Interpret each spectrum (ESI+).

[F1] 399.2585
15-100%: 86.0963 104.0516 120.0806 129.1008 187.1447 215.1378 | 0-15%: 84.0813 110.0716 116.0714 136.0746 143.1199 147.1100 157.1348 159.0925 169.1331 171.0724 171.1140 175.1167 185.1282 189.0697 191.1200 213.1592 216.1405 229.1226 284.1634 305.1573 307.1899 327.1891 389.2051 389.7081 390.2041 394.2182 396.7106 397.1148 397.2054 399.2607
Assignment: Likely formula C19H34N4O5 ([M+H]+, ion C19H35N4O5+). Likely class: Polypeptides. Eluted at 2.6 min.
Chance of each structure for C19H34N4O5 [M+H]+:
CCC(C)C(N)C(=O)NC(C)C(=O)NC(C(=O)N1CCCC1C(=O)O)C(C)C (9%)
CCC(C)C(NC(=O)C(C)N)C(=O)N1CCCC1C(=O)NC(C(=O)O)C(C)C (in silico) (4%)
none of these (87%)

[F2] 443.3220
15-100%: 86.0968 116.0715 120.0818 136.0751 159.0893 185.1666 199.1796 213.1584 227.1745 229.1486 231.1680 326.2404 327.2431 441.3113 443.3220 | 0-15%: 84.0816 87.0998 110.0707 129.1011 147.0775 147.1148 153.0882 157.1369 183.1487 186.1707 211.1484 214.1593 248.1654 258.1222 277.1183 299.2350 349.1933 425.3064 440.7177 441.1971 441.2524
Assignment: Likely formula C22H42N4O5 ([M+H]+, ion C22H43N4O5+). Eluted at 3.1 min.

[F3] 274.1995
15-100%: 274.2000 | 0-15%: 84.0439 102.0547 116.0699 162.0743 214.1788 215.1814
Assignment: Likely formula C14H27NO4 ([M+H]+, ion C14H28NO4+). Eluted at 3.2 min.
Chance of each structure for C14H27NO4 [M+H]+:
3-[2-carboxyethyl(octyl)amino]propanoic acid, CCCCCCCCN(CCC(=O)O)CCC(=O)O (36%)
3-[2-carboxyethyl(2-ethylhexyl)amino]propanoic acid, CCCCC(CC)CN(CCC(=O)O)CCC(=O)O (18%)
none of these (46%)

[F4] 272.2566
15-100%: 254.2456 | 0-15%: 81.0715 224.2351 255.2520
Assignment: Likely formula C16H33NO2 ([M+H]+, ion C16H34NO2+). Eluted at 6.0 min.

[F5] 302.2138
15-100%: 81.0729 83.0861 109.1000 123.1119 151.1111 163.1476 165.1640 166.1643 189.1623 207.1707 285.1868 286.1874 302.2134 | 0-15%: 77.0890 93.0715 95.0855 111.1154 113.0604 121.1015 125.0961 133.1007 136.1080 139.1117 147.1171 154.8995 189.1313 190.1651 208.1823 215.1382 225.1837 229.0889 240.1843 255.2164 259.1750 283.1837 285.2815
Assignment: Assigned ions: 285.1868 C16H29O2S+, 189.1623 C14H21+, 165.1640 C12H21+, 163.1476 C12H19+, 151.1111 C10H15O+, 109.1000 C8H13+. Ion formula C16H32NO2S+; adduct and structure open. Eluted at 5.8 min.

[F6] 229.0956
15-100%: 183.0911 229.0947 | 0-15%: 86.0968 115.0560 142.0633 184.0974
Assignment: Tentative composition C13H13N2O2+. Eluted at 2.3 min.
Chance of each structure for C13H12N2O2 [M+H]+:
CC1=NC(C(=O)O)Cc2c1[nH]c1ccccc21 (31%)
none of these (69%)

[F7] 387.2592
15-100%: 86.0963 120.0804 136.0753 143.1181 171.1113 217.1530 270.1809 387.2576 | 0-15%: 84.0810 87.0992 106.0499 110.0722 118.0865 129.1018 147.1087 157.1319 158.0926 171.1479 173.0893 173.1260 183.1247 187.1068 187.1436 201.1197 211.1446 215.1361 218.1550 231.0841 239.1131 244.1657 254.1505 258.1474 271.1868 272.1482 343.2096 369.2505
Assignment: Likely formula C18H34N4O5 ([M+H]+, ion C18H35N4O5+). Eluted at 2.3 min.

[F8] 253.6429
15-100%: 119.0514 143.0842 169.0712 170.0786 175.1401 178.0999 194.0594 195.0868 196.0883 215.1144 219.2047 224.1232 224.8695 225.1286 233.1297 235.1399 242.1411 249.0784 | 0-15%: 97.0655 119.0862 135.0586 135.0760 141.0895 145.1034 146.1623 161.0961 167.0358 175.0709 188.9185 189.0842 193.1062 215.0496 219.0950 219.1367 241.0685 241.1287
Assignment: No annotation. Eluted at 5.6 min.

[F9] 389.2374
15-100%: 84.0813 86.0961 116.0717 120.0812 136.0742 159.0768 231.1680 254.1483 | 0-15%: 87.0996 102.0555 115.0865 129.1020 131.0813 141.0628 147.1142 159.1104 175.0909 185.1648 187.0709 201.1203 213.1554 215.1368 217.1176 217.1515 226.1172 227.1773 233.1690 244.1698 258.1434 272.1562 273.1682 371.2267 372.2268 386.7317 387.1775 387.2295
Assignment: Likely formula C17H32N4O6 ([M+H]+, ion C17H33N4O6+). Eluted at 2.3 min.

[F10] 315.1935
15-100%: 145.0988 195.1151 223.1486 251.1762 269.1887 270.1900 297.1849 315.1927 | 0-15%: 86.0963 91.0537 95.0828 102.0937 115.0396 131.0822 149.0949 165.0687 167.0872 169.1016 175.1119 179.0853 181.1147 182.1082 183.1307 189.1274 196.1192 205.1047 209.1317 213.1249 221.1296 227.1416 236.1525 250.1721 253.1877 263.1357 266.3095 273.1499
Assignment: Ion formula C20H27O3+; adduct and structure open. Eluted at 4.8 min.
Chance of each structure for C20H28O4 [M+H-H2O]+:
CC(C)(O)c1ccc2c(c1)C(O)CC1C(C)(C(=O)O)CCCC21C (22%)
1beta,7beta-Dihydroxydehydroabietic acid, CC(C)c1ccc2c(c1)C(O)CC1C(C)(C(=O)O)CCC(O)C21C (5%)
none of these (73%)

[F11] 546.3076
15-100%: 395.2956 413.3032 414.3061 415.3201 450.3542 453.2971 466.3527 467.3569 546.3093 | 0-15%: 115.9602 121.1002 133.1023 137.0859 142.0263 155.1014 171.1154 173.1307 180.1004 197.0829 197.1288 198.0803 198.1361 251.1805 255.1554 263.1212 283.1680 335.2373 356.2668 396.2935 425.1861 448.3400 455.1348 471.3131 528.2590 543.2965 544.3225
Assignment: Ion formula C27H48NO8S+; adduct and structure open. This ion alone may not settle the call. Eluted at 5.8 min.

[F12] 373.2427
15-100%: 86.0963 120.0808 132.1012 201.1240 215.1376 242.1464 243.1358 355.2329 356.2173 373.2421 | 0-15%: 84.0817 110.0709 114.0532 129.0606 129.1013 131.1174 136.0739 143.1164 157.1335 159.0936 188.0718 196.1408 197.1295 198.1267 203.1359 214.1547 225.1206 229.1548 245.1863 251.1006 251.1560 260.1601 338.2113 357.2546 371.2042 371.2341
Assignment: Main product ions: 242.1464 C11H20N3O3+, 86.0963 C5H12N+. Likely formula C17H32N4O5 ([M+H]+, ion C17H33N4O5+). Eluted at 2.6 min.

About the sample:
Species: Mus musculus
Instrument: maXis
Preparation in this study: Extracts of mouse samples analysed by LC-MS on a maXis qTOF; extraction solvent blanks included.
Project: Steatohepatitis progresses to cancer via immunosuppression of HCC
